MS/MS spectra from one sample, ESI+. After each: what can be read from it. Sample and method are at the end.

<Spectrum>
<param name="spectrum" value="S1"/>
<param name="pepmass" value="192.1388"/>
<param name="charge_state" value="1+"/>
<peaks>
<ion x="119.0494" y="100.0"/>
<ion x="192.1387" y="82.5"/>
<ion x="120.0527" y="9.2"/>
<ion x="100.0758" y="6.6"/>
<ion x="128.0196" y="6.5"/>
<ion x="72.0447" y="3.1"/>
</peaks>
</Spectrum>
The ion is C12H18NO+. Class: Benzene and substituted derivatives. Retention time: 303 s.
Peaks:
- 192.1387: C12H18NO+ (precursor)
- 119.0494: C8H7O+ (C4H11N lost)
- 100.0758: C5H10NO+ (C7H8 lost)

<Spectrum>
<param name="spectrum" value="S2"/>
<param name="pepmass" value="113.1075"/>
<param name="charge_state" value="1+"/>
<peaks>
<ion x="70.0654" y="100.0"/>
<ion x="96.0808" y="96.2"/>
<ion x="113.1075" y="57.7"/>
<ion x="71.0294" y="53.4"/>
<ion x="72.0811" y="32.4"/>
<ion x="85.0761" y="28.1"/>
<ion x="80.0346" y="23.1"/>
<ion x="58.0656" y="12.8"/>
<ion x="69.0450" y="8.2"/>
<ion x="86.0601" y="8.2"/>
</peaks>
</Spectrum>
The ion is C6H13N2+. Retention time: 256 s.
Peaks:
- 113.1075: C6H13N2+ (precursor)
- 96.0808: C6H10N+ (NH3 lost)
- 85.0761: C4H9N2+ (C2H4 lost)
- 72.0811: C4H10N+ (C2H3N lost)
- 70.0654: C4H8N+ (C2H5N lost)
- 69.0450: C3H5N2+ (C3H8 lost)
- 58.0656: C3H8N+ (C3H5N lost)

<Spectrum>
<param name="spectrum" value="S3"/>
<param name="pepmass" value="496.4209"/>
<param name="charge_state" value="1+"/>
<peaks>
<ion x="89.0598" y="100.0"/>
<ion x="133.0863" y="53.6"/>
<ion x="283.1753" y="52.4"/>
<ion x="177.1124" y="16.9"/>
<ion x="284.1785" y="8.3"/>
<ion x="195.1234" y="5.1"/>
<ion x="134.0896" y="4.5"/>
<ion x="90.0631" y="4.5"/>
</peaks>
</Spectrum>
C26H58NO7+; most likely C26H54O7 as [M+NH4]+. No structure assigned. Class: Organooxygen compounds. Retention time: 453 s.
Peaks:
- 283.1753: C12H27O7+
- 195.1234: C8H19O5+
Candidates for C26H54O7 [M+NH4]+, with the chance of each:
- 3,6,9,12,15,18-Hexaoxadotriacontan-1-ol, CCCCCCCCCCCCCCOCCOCCOCCOCCOCCOCCO, p=30%
- CCCCCCCCCCCCC(C)OCCOCCOCCOCCOCCOCCO (in silico), p=7%
- other, p=63%

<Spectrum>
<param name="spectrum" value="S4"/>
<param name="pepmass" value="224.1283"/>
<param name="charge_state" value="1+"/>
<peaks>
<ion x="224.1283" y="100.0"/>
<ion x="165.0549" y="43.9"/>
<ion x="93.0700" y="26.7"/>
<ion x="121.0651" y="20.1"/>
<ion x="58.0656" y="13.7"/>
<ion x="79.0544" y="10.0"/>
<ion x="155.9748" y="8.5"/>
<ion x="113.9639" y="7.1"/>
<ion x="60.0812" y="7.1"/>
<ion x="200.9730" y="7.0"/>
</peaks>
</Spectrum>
The ion is C12H18NO3+. Retention time: 252 s.
Peaks:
- 224.1283: C12H18NO3+ (precursor)
- 165.0549: C9H9O3+ (C3H9N lost)
- 121.0651: C8H9O+ (C4H9NO2 lost)
- 93.0700: C7H9+ (C5H9NO3 lost)
- 79.0544: C6H7+ (C6H11NO3 lost)
- 60.0812: C3H10N+ (C9H8O3 lost)
- 58.0656: C3H8N+ (C9H10O3 lost)

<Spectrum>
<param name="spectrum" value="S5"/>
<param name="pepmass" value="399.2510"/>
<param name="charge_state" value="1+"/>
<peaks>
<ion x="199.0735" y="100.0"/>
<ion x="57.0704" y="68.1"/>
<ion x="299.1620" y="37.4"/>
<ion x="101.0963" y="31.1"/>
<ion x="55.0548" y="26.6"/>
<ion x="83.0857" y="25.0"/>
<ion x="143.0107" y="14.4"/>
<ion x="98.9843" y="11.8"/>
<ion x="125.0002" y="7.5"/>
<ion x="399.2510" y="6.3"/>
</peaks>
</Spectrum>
C18H39O7P, seen as [M+H]+; assigned to Tri(butoxyethyl)phosphate, CCCCOCCOP(=O)(OCCOCCCC)OCCOCCCC. Class: Organic phosphoric acids and derivatives. Retention time: 395 s.
Peaks:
- 399.2510: C18H40O7P+ (precursor)
- 299.1620: C12H28O6P+ (*OP(=O)(OCCOCCCC)OCCOCCCC)
- 199.0735: C6H16O5P+
- 143.0107: C2H8O5P+
- 125.0002: C2H6O4P+
- 101.0963: C6H13O+ (*CCOCCCC)
- 98.9843: H4O4P+
- 83.0857: C6H11+
- 57.0704: C4H9+ (*CCCC)
- 55.0548: C4H7+
Candidates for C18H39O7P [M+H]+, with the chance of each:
- Tri(butoxyethyl)phosphate, CCCCOCCOP(=O)(OCCOCCCC)OCCOCCCC, p=96%
- other, p=4%

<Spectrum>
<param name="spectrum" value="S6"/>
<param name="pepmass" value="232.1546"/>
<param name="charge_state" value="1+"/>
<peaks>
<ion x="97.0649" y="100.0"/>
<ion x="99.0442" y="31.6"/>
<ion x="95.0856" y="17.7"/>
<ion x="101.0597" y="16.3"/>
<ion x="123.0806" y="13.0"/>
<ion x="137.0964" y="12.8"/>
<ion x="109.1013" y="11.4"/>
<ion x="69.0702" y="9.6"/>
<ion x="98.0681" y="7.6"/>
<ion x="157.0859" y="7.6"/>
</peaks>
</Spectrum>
The ion is C11H22NO4+. Retention time: 260 s.
Peaks:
- 157.0859: C8H13O3+ (C3H9NO lost)
- 137.0964: C9H13O+ (C2H9NO3 lost)
- 123.0806: C8H11O+ (C3H11NO3 lost)
- 109.1013: C8H13+ (C3H9NO4 lost)
- 101.0597: C5H9O2+ (C6H13NO2 lost)
- 99.0442: C5H7O2+ (C6H15NO2 lost)
- 97.0649: C6H9O+ (C5H13NO3 lost)
- 95.0856: C7H11+ (C4H11NO4 lost)
- 69.0702: C5H9+ (C6H13NO4 lost)

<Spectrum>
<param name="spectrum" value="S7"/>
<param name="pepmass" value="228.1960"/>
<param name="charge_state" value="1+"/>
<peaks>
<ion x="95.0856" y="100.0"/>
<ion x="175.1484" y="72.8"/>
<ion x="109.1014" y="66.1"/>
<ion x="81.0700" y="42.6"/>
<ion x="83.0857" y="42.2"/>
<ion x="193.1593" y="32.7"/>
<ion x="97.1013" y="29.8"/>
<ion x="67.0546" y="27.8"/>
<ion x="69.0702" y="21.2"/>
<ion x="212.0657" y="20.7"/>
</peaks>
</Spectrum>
The ion is C13H26NO2+. Class: Fatty Acyls. Retention time: 316 s.
Peaks:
- 193.1593: C13H21O+ (H2O + NH3 lost)
- 175.1484: C13H19+ (2 H2O + NH3 lost)
- 109.1014: C8H13+ (C5H13NO2 lost)
- 97.1013: C7H13+ (C6H13NO2 lost)
- 95.0856: C7H11+ (C6H15NO2 lost)
- 83.0857: C6H11+ (C7H15NO2 lost)
- 81.0700: C6H9+ (C7H17NO2 lost)
- 69.0702: C5H9+ (C8H17NO2 lost)
- 67.0546: C5H7+ (C8H19NO2 lost)

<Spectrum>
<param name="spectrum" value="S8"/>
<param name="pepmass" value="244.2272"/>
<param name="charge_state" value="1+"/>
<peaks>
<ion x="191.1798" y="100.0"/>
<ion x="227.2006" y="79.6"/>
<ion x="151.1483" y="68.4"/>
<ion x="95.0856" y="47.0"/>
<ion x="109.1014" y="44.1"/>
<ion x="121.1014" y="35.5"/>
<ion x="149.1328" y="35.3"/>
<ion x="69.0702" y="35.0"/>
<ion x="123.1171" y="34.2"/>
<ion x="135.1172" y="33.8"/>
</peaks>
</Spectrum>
The ion is C14H30NO2+. Retention time: 358 s.
Peaks:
- 227.2006: C14H27O2+ (NH3 lost)
- 191.1798: C14H23+ (2 H2O + NH3 lost)
- 151.1483: C11H19+ (C3H11NO2 lost)
- 149.1328: C11H17+ (C3H13NO2 lost)
- 123.1171: C9H15+ (C5H15NO2 lost)
- 121.1014: C9H13+ (C5H17NO2 lost)
- 109.1014: C8H13+ (C6H17NO2 lost)
- 95.0856: C7H11+ (C7H19NO2 lost)
- 69.0702: C5H9+ (C9H21NO2 lost)

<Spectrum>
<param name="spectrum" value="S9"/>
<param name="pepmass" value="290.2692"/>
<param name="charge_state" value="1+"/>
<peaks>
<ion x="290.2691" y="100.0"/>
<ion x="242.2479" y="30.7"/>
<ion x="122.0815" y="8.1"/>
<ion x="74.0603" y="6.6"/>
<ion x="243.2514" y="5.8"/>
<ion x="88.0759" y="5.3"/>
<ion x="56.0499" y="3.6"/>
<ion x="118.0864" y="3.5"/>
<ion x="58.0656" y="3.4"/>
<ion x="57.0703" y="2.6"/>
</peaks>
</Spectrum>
The ion is C16H36NO3+. Class: Organonitrogen compounds. Retention time: 299 s.
Peaks:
- 290.2691: C16H36NO3+ (precursor)
- 242.2479: C15H32NO+ (CH4O2 lost)
- 122.0815: C4H12NO3+ (C12H24 lost)
- 118.0864: C5H12NO2+ (C11H24O lost)
- 88.0759: C4H10NO+
- 74.0603: C3H8NO+
- 58.0656: C3H8N+
- 57.0703: C4H9+
- 56.0499: C3H6N+

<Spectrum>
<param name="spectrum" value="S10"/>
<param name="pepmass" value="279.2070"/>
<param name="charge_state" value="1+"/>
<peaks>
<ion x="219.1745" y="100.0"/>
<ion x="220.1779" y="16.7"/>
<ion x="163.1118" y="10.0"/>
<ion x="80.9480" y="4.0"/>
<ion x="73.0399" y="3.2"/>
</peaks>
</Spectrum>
C16H27N2O2+; most likely C16H26N2O2 as [M+H]+. No structure assigned. Class: Benzene and substituted derivatives. Retention time: 373 s.
Peaks:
- 219.1745: C15H23O+ (CH4N2O lost)
- 163.1118: C11H15O+ (C5H12N2O lost)
Candidates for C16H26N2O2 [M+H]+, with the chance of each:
- (3,5-ditert-butyl-4-hydroxyphenyl)methylurea, CC(C)(C)c1cc(CNC(N)=O)cc(C(C)(C)C)c1O, p=30%
- CN(Cc1cc(C(C)(C)C)c(O)c(C(C)(C)C)c1)N=O (in silico), p=9%
- other, p=61%

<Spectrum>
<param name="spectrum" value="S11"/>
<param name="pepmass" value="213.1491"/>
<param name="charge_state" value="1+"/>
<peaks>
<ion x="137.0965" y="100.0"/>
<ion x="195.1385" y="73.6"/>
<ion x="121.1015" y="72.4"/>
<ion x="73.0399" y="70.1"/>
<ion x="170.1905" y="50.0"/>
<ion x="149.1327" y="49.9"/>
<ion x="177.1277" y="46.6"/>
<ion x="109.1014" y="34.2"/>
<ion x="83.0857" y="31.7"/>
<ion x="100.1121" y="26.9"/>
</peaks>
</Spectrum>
Tentative composition C12H21O3+. Retention time: 283 s.
Peaks:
- 195.1385: C12H19O2+ (H2O lost)
- 177.1277: C12H17O+ (2 H2O lost)
- 149.1327: C11H17+ (CH2O2 + H2O lost)
- 137.0965: C9H13O+ (C3H8O2 lost)
- 121.1015: C9H13+ (C3H8O3 lost)
- 109.1014: C8H13+ (C4H8O3 lost)
- 83.0857: C6H11+ (C6H10O3 lost)

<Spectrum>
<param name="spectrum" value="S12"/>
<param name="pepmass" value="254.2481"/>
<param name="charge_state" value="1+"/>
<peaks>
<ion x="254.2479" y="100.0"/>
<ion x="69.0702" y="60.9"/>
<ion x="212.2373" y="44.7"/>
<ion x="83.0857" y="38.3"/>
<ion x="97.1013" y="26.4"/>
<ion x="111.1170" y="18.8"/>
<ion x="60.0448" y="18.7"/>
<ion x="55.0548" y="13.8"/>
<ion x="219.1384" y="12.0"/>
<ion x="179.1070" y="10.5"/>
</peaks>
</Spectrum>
The ion is C16H32NO+. Retention time: 303 s.
Peaks:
- 254.2479: C16H32NO+ (precursor)
- 212.2373: C14H30N+ (C2H2O lost)
- 111.1170: C8H15+ (C8H17NO lost)
- 97.1013: C7H13+ (C9H19NO lost)
- 83.0857: C6H11+ (C10H21NO lost)
- 69.0702: C5H9+ (C11H23NO lost)
- 60.0448: C2H6NO+ (C14H26 lost)
- 55.0548: C4H7+ (C12H25NO lost)
Candidates, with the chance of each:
- N-[(Z)-tetradec-9-enyl]acetamide, CCCCC=CCCCCCCCCNC(C)=O as [M+H]+, p=12%
- N-(3-hydroxytetradecan-2-yl)acetamide, CCCCCCCCCCCC(O)C(C)NC(C)=O as [M+H-H2O]+, p=7%
- other, p=81%

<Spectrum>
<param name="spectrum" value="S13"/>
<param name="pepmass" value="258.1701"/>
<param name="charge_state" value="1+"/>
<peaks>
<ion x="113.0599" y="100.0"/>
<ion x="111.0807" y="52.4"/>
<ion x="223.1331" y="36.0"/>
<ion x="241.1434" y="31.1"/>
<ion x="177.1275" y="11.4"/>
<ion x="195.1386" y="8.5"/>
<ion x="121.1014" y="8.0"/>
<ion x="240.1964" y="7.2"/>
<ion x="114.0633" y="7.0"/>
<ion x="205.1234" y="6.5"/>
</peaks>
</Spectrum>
C13H24NO4+; most likely C13H20O4 as [M+NH4]+. No structure assigned. Class: Lactones. Retention time: 275 s.
Peaks:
- 241.1434: C13H21O4+ (NH3 lost)
- 223.1331: C13H19O3+ (H2O + NH3 lost)
- 205.1234: C13H17O2+ (2 H2O + NH3 lost)
- 195.1386: C12H19O2+ (CH5NO2 lost)
- 177.1275: C12H17O+ (CH7NO3 lost)
- 121.1014: C9H13+ (C4H11NO4 lost)
- 113.0599: C6H9O2+ (C7H15NO2 lost)
- 111.0807: C7H11O+ (C6H13NO3 lost)

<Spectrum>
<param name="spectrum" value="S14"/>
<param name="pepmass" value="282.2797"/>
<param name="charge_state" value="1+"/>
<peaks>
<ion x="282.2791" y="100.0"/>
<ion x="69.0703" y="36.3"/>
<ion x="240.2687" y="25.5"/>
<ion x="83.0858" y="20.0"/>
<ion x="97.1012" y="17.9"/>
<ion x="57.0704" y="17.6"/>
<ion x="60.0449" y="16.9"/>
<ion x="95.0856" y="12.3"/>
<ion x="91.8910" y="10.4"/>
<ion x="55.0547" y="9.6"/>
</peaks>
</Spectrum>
The ion is C18H36NO+. Retention time: 360 s.
Peaks:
- 282.2791: C18H36NO+ (precursor)
- 240.2687: C16H34N+ (C2H2O lost)
- 97.1012: C7H13+ (C11H23NO lost)
- 95.0856: C7H11+ (C11H25NO lost)
- 83.0858: C6H11+ (C12H25NO lost)
- 69.0703: C5H9+
- 60.0449: C2H6NO+
- 57.0704: C4H9+
- 55.0547: C4H7+
Candidates, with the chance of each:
- N-[(2S,3R)-3-hydroxyhexadecan-2-yl]acetamide, CCCCCCCCCCCCCC(O)C(C)NC(C)=O as [M+H-H2O]+, p=14%
- N-[(E)-hexadec-2-enyl]acetamide, CCCCCCCCCCCCCC=CCNC(C)=O as [M+H]+, p=11%
- other, p=75%

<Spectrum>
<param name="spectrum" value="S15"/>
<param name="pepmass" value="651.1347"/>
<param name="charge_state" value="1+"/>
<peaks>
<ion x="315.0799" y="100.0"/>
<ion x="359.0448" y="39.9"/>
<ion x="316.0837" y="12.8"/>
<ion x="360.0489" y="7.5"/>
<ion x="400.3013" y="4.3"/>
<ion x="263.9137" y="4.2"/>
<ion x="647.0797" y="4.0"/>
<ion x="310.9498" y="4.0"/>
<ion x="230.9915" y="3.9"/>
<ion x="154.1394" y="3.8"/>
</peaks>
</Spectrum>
Not annotated. Retention time: 261 s.

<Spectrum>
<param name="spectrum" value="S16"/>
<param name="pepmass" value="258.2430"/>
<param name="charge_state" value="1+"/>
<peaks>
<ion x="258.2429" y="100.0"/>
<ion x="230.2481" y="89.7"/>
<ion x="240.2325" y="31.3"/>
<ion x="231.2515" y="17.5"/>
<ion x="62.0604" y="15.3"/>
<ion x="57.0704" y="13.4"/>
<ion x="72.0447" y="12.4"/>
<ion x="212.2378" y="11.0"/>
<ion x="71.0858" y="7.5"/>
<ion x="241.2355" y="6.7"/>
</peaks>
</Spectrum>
C15H32NO2+; most likely C15H31NO2 as [M+H]+. No structure assigned. Class: Carboxylic acids and derivatives. Retention time: 387 s.
Peaks:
- 258.2429: C15H32NO2+ (precursor)
- 240.2325: C15H30NO+ (H2O lost)
- 230.2481: C14H32NO+ (CO lost)
- 212.2378: C14H30N+ (CH2O2 lost)
- 72.0447: C3H6NO+ (C12H26O lost)
- 71.0858: C5H11+ (C10H21NO2 lost)
- 62.0604: C2H8NO+ (C13H24O lost)
- 57.0704: C4H9+
Candidates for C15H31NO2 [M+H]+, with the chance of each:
- CCCCCCCCCCCCN(C=O)CCO (in silico), p=20%
- other, p=80%

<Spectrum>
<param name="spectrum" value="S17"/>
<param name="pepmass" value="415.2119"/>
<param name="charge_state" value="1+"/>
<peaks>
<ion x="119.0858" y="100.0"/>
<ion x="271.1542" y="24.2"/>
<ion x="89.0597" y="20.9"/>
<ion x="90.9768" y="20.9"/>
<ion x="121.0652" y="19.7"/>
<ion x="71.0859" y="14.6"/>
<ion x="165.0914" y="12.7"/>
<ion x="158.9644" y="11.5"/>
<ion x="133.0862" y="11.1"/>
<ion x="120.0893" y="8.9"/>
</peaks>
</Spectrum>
The ion is C24H31O6+. Retention time: 414 s.
Peaks:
- 271.1542: C14H23O5+ (C10H8O lost)
- 165.0914: C10H13O2+
- 121.0652: C8H9O+
- 119.0858: C9H11+
- 71.0859: C5H11+

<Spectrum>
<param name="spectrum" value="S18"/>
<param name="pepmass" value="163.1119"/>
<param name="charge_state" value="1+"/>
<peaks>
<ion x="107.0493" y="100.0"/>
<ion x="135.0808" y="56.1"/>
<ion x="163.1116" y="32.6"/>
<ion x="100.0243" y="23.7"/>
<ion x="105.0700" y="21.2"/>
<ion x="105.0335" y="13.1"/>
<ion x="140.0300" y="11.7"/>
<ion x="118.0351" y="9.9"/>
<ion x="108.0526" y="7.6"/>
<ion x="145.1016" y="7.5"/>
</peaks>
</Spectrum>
The ion is C11H15O+. Retention time: 302 s.
Peaks:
- 163.1116: C11H15O+ (precursor)
- 145.1016: C11H13+ (H2O lost)
- 135.0808: C9H11O+ (C2H4 lost)
- 107.0493: C7H7O+ (C4H8 lost)
- 105.0700: C8H9+ (C3H6O lost)
- 105.0335: C7H5O+ (C4H10 lost)

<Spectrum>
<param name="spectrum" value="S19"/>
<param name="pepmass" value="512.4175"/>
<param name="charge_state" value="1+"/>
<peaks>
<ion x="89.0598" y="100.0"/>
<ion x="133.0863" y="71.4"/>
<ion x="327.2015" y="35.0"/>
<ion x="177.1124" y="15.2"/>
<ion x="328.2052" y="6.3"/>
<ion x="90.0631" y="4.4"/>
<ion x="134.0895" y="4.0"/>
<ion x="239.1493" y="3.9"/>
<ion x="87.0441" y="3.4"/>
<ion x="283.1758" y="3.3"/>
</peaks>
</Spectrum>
C26H58NO8+; most likely C26H54O8 as [M+NH4]+. No structure assigned. Class: Organooxygen compounds. Retention time: 415 s.
Peaks:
- 327.2015: C14H31O8+ (C12H27N lost)
- 177.1124: C8H17O4+
- 133.0863: C6H13O3+
- 89.0598: C4H9O2+
Candidates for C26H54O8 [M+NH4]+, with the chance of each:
- Dodecylheptaglycol, CCCCCCCCCCCCOCCOCCOCCOCCOCCOCCOCCO, p=30%
- CCCCCCCCCCC(C)OCCOCCOCCOCCOCCOCCOCCO (in silico), p=5%
- other, p=65%

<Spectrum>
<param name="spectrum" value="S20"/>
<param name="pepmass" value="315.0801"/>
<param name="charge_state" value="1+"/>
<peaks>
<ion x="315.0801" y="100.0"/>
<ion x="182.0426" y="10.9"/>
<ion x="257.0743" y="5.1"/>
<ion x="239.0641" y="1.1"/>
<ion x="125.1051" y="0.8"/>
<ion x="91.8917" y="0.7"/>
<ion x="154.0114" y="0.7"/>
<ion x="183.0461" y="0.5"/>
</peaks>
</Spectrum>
EDTA, O=C(O)CN(CCN(CC(=O)O)CC(=O)O)CC(=O)O or a close isomer (C10H16N2O8, [M+Na]+). Class: Carboxylic acids and derivatives. Retention time: 259 s.
Peaks:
- 315.0801: C10H16N2NaO8+ (precursor)
- 257.0743: C8H14N2NaO6+ (C2H2O2 lost)
- 239.0641: C8H12N2NaO5+ (C2H4O3 lost)
- 182.0426: C6H9NNaO4+ (C4H7NO4 lost)
- 154.0114: C4H5NNaO4+ (C6H11NO4 lost)
Candidates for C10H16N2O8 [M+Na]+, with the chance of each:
- EDTA, O=C(O)CN(CCN(CC(=O)O)CC(=O)O)CC(=O)O, p=45%
- other, p=55%

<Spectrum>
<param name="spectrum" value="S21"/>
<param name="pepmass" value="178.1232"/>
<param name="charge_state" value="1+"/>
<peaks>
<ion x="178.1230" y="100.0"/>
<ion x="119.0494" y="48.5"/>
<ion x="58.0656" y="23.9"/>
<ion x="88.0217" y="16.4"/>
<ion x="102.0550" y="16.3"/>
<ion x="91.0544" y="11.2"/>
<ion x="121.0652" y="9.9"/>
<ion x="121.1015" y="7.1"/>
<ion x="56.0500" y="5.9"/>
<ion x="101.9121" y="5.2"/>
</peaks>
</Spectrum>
The ion is C11H16NO+. Retention time: 273 s.
Peaks:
- 178.1230: C11H16NO+ (precursor)
- 121.1015: C9H13+ (C2H3NO lost)
- 121.0652: C8H9O+ (C3H7N lost)
- 119.0494: C8H7O+ (C3H9N lost)
- 91.0544: C7H7+ (C4H9NO lost)
- 58.0656: C3H8N+ (C8H8O lost)
- 56.0500: C3H6N+ (C8H10O lost)
Candidates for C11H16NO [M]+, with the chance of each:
- (2-formylphenyl)methyl-trimethylazanium, C[N+](C)(C)Cc1ccccc1C=O, p=8%
- [(E)-2-(4-hydroxyphenyl)ethenyl]-trimethylazanium, C[N+](C)(C)C=Cc1ccc(O)cc1, p=5%
- other, p=87%

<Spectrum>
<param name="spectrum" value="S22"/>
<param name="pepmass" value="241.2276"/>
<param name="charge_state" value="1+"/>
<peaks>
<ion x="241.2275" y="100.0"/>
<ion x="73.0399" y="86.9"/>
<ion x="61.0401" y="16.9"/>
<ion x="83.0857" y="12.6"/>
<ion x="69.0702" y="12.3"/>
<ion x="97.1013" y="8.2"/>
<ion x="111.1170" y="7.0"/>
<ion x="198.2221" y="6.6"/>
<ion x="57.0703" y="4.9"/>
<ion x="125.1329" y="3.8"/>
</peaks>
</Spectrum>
C14H29N2O+; most likely C14H28N2O as [M+H]+. No structure assigned. Retention time: 298 s.
Peaks:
- 241.2275: C14H29N2O+ (precursor)
- 198.2221: C13H28N+ (HNCO lost)
- 125.1329: C9H17+ (C5H12N2O lost)
- 111.1170: C8H15+ (C6H14N2O lost)
- 97.1013: C7H13+ (C7H16N2O lost)
- 83.0857: C6H11+ (C8H18N2O lost)
- 73.0399: C2H5N2O+ (C12H24 lost)
- 69.0702: C5H9+ (C9H20N2O lost)
- 57.0703: C4H9+ (C10H20N2O lost)
Candidates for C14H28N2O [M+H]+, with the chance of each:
- 4-undecylimidazolidin-2-one, CCCCCCCCCCCC1CNC(=O)N1, p=8%
- 5,5-dipentyl-1,3-diazinan-2-one, CCCCCC1(CCCCC)CNC(=O)NC1, p=7%
- 4,5,6-tri(propan-2-yl)-1,3-diazepan-2-one, CC(C)C1CNC(=O)NC(C(C)C)C1C(C)C, p=4%
- CCCCCC1(CCCCC)CCNC(=O)N1 (in silico), p=3%
- other, p=78%

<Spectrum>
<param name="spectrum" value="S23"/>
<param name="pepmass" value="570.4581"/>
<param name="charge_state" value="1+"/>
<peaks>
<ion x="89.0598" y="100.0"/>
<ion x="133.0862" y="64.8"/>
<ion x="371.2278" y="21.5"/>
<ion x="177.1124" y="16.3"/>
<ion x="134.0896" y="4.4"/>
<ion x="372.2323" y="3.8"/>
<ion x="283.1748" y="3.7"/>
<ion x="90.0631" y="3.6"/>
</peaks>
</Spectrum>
C29H64NO9+; most likely C29H60O9 as [M+NH4]+. No structure assigned. Class: Organooxygen compounds. Retention time: 432 s.
Peaks:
- 371.2278: C16H35O9+ (C13H29N lost)
- 177.1124: C8H17O4+
- 133.0862: C6H13O3+
- 89.0598: C4H9O2+
Candidates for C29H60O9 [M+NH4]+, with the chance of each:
- CCCCCCCCCCCC(C)OCCOCCOCCOCCOCCOCCOCCOCCO, p=26%
- CCCCCCCCCCCCCOCCOCCOCCOCCOCCOCCOCCOCCO, p=14%
- CCCCCCCCCCC(CC)OCCOCCOCCOCCOCCOCCOCCOCCO (in silico), p=4%
- CCCCCCC(CCCCCC)OCCOCCOCCOCCOCCOCCOCCOCCO (in silico), p=3%
- other, p=53%

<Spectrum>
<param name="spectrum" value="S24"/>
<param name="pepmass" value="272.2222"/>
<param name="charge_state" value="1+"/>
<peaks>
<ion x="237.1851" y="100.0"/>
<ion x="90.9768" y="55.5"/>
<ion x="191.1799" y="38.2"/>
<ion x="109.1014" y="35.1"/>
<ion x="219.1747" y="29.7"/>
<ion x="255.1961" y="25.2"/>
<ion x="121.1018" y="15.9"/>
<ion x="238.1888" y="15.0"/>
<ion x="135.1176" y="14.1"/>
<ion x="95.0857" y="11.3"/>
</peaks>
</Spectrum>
C15H30NO3+; most likely C15H26O3 as [M+NH4]+. No structure assigned. Retention time: 341 s.
Peaks:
- 255.1961: C15H27O3+ (NH3 lost)
- 237.1851: C15H25O2+ (H2O + NH3 lost)
- 219.1747: C15H23O+ (2 H2O + NH3 lost)
- 191.1799: C14H23+ (CH7NO3 lost)
- 135.1176: C10H15+ (C5H15NO3 lost)
- 121.1018: C9H13+ (C6H17NO3 lost)
- 109.1014: C8H13+ (C7H17NO3 lost)
- 95.0857: C7H11+ (C8H19NO3 lost)

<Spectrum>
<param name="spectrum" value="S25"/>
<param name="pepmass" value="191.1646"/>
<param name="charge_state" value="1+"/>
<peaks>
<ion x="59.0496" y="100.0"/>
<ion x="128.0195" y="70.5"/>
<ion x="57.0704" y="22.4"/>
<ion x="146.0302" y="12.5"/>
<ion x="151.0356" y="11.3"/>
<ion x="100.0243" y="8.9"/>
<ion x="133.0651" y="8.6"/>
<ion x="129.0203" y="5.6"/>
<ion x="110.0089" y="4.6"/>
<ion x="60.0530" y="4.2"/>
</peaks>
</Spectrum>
C10H23O3+; most likely C10H22O3 as [M+H]+. No structure assigned. Class: Organooxygen compounds. Retention time: 281 s.
Peaks:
- 59.0496: C3H7O+ (C7H16O2 lost)
- 57.0704: C4H9+ (C6H14O3 lost)
Candidates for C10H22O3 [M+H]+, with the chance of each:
- 1-(1-butoxypropan-2-yloxy)propan-2-ol, CCCCOCC(C)OCC(C)O, p=27%
- 2-(2-butoxypropoxy)propan-1-ol, CCCCOC(C)COC(C)CO, p=5%
- 3-(3-butoxypropoxy)propan-1-ol, CCCCOCCCOCCCO (in silico), p=3%
- 1-(2-butoxypropoxy)propan-2-ol, CCCCOC(C)COCC(C)O, p=3%
- other, p=62%

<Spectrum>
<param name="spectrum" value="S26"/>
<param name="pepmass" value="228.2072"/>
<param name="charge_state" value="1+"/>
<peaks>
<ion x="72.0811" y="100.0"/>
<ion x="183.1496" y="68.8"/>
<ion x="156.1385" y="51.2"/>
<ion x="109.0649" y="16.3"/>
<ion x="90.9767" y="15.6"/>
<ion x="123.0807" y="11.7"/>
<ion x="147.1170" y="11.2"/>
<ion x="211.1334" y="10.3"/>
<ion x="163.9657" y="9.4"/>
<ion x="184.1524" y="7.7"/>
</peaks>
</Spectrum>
The ion is C12H26N3O+. Retention time: 264 s.
Peaks:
- 183.1496: C10H19N2O+ (C2H7N lost)
- 156.1385: C9H18NO+ (C3H8N2 lost)
- 123.0807: C8H11O+ (C4H15N3 lost)
- 109.0649: C7H9O+ (C5H17N3 lost)
- 72.0811: C4H10N+ (C8H16N2O lost)

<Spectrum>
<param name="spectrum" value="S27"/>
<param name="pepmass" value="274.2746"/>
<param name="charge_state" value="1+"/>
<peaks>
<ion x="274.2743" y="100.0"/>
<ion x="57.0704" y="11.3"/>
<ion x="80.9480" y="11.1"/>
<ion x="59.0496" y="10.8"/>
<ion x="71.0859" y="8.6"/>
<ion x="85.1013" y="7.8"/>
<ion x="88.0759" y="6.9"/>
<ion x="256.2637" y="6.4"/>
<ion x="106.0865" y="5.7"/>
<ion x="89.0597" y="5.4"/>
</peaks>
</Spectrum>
The ion is C16H36NO2+. Retention time: 428 s.
Peaks:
- 274.2743: C16H36NO2+ (precursor)
- 256.2637: C16H34NO+ (H2O lost)
- 106.0865: C4H12NO2+ (C12H24 lost)
- 88.0759: C4H10NO+ (C12H26O lost)
- 85.1013: C6H13+ (C10H23NO2 lost)
- 71.0859: C5H11+
- 59.0496: C3H7O+
- 57.0704: C4H9+

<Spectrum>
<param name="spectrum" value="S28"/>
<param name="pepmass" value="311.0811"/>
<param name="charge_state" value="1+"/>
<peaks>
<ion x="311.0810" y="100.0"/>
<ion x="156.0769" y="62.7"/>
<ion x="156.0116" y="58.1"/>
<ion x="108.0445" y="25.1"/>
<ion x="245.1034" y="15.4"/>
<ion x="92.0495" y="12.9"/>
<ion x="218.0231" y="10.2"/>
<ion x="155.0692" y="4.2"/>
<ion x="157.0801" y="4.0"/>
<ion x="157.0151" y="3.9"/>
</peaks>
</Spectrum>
Level 2: Sulfadimethoxine | C12H14N4O4S | [M+H]+ | COc1cc(NS(=O)(=O)c2ccc(N)cc2)nc(OC)n1 The isomer Sulfadoxine (COc1ncnc(NS(=O)(=O)c2ccc(N)cc2)c1OC) fits about as well. Belongs to Benzene and substituted derivatives. Retention time: 266 s.
Peaks:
- 311.0810: C12H15N4O4S+ (precursor)
- 245.1034: C12H13N4O2+ (H2O2S lost)
- 218.0231: C6H8N3O4S+ (C6H7N lost)
- 156.0769: C6H10N3O2+ (C6H5NO2S lost)
- 156.0116: C6H6NO2S+ (C6H9N3O2 lost)
- 108.0445: C6H6NO+
- 92.0495: C6H6N+

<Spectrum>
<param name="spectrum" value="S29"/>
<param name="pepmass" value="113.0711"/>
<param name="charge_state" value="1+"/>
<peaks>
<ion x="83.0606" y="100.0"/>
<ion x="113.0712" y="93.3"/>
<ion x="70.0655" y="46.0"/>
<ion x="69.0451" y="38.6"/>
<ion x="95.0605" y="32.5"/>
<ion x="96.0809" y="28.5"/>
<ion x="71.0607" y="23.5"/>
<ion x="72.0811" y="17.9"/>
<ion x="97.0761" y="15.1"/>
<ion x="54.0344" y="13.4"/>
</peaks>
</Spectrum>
C5H9N2O+; most likely C5H8N2O as [M+H]+. No structure assigned. Retention time: 453 s.
Peaks:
- 113.0712: C5H9N2O+ (precursor)
- 95.0605: C5H7N2+ (H2O lost)
- 83.0606: C4H7N2+ (CH2O lost)
- 71.0607: C3H7N2+ (C2H2O lost)
- 70.0655: C4H8N+ (HNCO lost)
- 69.0451: C3H5N2+ (C2H4O lost)
- 54.0344: C3H4N+ (C2H5NO lost)

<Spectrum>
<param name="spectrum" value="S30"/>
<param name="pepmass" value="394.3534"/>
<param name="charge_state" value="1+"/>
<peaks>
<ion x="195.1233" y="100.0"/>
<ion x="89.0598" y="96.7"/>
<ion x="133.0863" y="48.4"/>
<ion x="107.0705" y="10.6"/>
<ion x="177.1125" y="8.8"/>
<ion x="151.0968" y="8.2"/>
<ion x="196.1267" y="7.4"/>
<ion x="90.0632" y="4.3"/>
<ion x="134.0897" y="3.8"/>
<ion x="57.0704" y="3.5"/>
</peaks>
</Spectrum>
C21H48NO5+; most likely C21H44O5 as [M+NH4]+. No structure assigned. Class: Organooxygen compounds. Retention time: 437 s.
Peaks:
- 195.1233: C8H19O5+ (C13H29N lost)
- 151.0968: C6H15O4+
- 107.0705: C4H11O3+
Candidates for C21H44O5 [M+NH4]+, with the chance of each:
- 2-[2-[2-(2-tridecoxyethoxy)ethoxy]ethoxy]ethanol, CCCCCCCCCCCCCOCCOCCOCCOCCO, p=13%
- 2-[2-[2-(2-tridecan-7-yloxyethoxy)ethoxy]ethoxy]ethanol, CCCCCCC(CCCCCC)OCCOCCOCCOCCO, p=6%
- CCCCCCCCCCCC(C)OCCOCCOCCOCCO (in silico), p=4%
- other, p=77%

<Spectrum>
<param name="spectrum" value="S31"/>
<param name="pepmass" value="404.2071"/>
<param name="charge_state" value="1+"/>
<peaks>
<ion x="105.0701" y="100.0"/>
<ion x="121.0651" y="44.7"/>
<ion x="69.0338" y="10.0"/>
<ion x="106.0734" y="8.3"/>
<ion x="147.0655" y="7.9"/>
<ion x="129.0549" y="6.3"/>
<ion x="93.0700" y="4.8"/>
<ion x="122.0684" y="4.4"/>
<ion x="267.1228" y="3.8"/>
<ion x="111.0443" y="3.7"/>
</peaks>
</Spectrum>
C22H30NO6+; most likely C22H26O6 as [M+NH4]+. No structure assigned. Retention time: 325 s.
Peaks:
- 147.0655: C6H11O4+
- 129.0549: C6H9O3+
- 121.0651: C8H9O+
- 105.0701: C8H9+
- 93.0700: C7H9+
- 69.0338: C4H5O+
Candidates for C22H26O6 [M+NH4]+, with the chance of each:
- Cc1ccc(C2OC3COC(c4ccc(C)cc4)OC3C(C(O)CO)O2)cc1, p=47%
- Cc1ccc(C2OCC(C(O)C(O)C3COC(c4ccc(C)cc4)O3)O2)cc1, p=9%
- Cc1ccccc1C1OC2COC(c3ccccc3C)OC2C(C(O)CO)O1, p=4%
- Cc1ccc(C2OCC(C3OC(c4ccc(C)cc4)OC3C(O)CO)O2)cc1, p=3%
- other, p=37%

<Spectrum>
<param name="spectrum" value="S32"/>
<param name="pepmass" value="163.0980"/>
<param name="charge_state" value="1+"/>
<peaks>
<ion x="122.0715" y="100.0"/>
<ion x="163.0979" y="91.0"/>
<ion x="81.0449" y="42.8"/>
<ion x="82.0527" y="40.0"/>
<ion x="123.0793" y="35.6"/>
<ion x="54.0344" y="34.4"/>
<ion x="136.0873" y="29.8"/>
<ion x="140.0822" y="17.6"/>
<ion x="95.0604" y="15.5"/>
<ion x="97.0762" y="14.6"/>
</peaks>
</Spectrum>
The ion is C8H11N4+. Retention time: 454 s.
Peaks:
- 163.0979: C8H11N4+ (precursor)
- 136.0873: C7H10N3+ (HCN lost)
- 123.0793: C6H9N3+•
- 122.0715: C6H8N3+ (C2H3N lost)
- 97.0762: C5H9N2+ (C3H2N2 lost)
- 95.0604: C5H7N2+ (C3H4N2 lost)
- 81.0449: C4H5N2+ (C4H6N2 lost)
- 54.0344: C3H4N+ (C5H7N3 lost)

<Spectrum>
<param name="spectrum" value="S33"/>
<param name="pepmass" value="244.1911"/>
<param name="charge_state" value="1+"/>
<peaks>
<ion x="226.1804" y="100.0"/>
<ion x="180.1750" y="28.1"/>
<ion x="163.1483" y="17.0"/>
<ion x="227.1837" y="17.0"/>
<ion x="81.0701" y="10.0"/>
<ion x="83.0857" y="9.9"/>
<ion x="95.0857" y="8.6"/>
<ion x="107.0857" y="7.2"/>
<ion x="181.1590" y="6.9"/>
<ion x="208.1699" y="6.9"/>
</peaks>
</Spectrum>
C13H26NO3+; most likely C13H25NO3 as [M+H]+. No structure assigned. Class: Fatty Acyls. Retention time: 286 s.
Peaks:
- 226.1804: C13H24NO2+ (H2O lost)
- 208.1699: C13H22NO+ (2 H2O lost)
- 181.1590: C12H21O+ (CH5NO2 lost)
- 180.1750: C12H22N+ (CH2O2 + H2O lost)
- 163.1483: C12H19+ (CH7NO3 lost)
- 107.0857: C8H11+ (C5H15NO3 lost)
- 95.0857: C7H11+ (C6H15NO3 lost)
- 83.0857: C6H11+ (C7H15NO3 lost)
- 81.0701: C6H9+ (C7H17NO3 lost)
Candidates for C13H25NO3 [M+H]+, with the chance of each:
- 13-amino-13-oxotridecanoic acid, NC(=O)CCCCCCCCCCCC(=O)O (in silico), p=21%
- other, p=79%

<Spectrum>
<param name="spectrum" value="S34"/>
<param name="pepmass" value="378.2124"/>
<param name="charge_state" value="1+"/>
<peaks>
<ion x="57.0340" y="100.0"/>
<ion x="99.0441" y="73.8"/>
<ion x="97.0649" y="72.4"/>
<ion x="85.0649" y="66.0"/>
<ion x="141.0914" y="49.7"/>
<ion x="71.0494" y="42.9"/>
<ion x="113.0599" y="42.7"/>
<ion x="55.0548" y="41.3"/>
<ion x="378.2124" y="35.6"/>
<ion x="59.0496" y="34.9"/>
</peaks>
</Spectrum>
The ion is C17H32NO8+. Retention time: 367 s.
Peaks:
- 378.2124: C17H32NO8+ (precursor)
- 141.0914: C8H13O2+
- 113.0599: C6H9O2+
- 99.0441: C5H7O2+
- 97.0649: C6H9O+
- 85.0649: C5H9O+
- 71.0494: C4H7O+
- 59.0496: C3H7O+
- 57.0340: C3H5O+
- 55.0548: C4H7+
Candidates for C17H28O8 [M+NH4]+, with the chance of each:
- C(OCC(COCC1CO1)(COCC1CO1)COCC1CO1)C1CO1, p=23%
- other, p=77%

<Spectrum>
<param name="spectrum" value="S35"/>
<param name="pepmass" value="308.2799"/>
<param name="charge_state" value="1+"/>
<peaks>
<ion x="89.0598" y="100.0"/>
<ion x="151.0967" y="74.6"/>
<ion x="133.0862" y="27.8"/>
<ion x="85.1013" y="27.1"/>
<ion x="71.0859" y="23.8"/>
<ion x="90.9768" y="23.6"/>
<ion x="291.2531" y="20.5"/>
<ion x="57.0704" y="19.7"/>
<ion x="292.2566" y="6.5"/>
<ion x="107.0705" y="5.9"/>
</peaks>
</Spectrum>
C16H38NO4+; most likely C16H34O4 as [M+NH4]+. No structure assigned. Class: Organooxygen compounds. Retention time: 386 s.
Peaks:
- 291.2531: C16H35O4+ (NH3 lost)
- 151.0967: C6H15O4+ (C10H23N lost)
- 107.0705: C4H11O3+
- 85.1013: C6H13+
- 71.0859: C5H11+
- 57.0704: C4H9+
Candidates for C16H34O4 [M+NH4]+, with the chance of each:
- 2-[2-(2-decoxyethoxy)ethoxy]ethanol, CCCCCCCCCCOCCOCCOCCO, p=49%
- 2-[2-[2-(8-methylnonoxy)ethoxy]ethoxy]ethanol, CC(C)CCCCCCCOCCOCCOCCO, p=14%
- 2-[2-[2-(3-methylnonoxy)ethoxy]ethoxy]ethanol, CCCCCCC(C)CCOCCOCCOCCO, p=6%
- 2-[2-[2-(7-methylnonoxy)ethoxy]ethoxy]ethanol, CCC(C)CCCCCCOCCOCCOCCO, p=4%
- other, p=27%

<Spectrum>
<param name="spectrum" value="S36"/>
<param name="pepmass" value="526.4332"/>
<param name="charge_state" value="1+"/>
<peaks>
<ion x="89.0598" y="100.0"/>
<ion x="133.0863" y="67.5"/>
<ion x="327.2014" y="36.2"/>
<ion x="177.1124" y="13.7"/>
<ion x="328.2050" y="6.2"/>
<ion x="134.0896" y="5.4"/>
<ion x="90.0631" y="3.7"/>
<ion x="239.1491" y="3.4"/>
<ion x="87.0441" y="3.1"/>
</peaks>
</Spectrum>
C27H60NO8+; most likely C27H56O8 as [M+NH4]+. No structure assigned. Class: Organooxygen compounds. Retention time: 433 s.
Peaks:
- 327.2014: C14H31O8+ (C13H29N lost)
Candidates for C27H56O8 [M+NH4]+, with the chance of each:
- CCCCCCCCCCCCCOCCOCCOCCOCCOCCOCCOCCO, p=19%
- CCCCCCCCCCCC(C)OCCOCCOCCOCCOCCOCCOCCO (in silico), p=10%
- other, p=71%

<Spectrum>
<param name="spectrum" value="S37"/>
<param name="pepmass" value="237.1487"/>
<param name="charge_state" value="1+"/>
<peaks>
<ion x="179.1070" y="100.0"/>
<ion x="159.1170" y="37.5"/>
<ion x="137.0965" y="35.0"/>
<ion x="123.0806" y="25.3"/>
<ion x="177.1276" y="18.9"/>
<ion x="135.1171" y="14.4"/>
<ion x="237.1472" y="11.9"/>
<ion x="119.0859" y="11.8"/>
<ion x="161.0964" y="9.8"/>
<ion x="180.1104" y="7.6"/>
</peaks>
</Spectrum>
The ion is C14H21O3+. Retention time: 285 s.
Peaks:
- 237.1472: C14H21O3+ (precursor)
- 179.1070: C11H15O2+ (C3H6O lost)
- 177.1276: C12H17O+ (C2H4O2 lost)
- 161.0964: C11H13O+ (C3H8O2 lost)
- 159.1170: C12H15+ (C2H6O3 lost)
- 137.0965: C9H13O+ (C5H8O2 lost)
- 135.1171: C10H15+ (C4H6O3 lost)
- 123.0806: C8H11O+ (C6H10O2 lost)
- 119.0859: C9H11+ (C5H10O3 lost)

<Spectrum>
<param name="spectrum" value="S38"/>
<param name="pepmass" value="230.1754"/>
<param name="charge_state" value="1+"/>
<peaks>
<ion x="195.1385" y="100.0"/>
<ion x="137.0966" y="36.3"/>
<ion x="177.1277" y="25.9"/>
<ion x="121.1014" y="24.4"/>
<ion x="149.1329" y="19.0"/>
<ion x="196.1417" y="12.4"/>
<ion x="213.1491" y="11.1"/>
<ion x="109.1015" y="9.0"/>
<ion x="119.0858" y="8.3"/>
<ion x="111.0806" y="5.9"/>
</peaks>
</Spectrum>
C12H24NO3+; most likely C12H20O3 as [M+NH4]+. No structure assigned. Class: Lactones. Retention time: 282 s.
Peaks:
- 213.1491: C12H21O3+ (NH3 lost)
- 195.1385: C12H19O2+ (H2O + NH3 lost)
- 177.1277: C12H17O+ (2 H2O + NH3 lost)
- 149.1329: C11H17+ (CH7NO3 lost)
- 137.0966: C9H13O+ (C3H11NO2 lost)
- 121.1014: C9H13+ (C3H11NO3 lost)
- 119.0858: C9H11+ (C3H13NO3 lost)
- 111.0806: C7H11O+ (C5H13NO2 lost)
- 109.1015: C8H13+ (C4H11NO3 lost)

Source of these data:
Sample origin: Rattus norvegicus
Instrument: Q Exactive
Sex: female
Data set: Nicotine Feeding Response Metabolomics
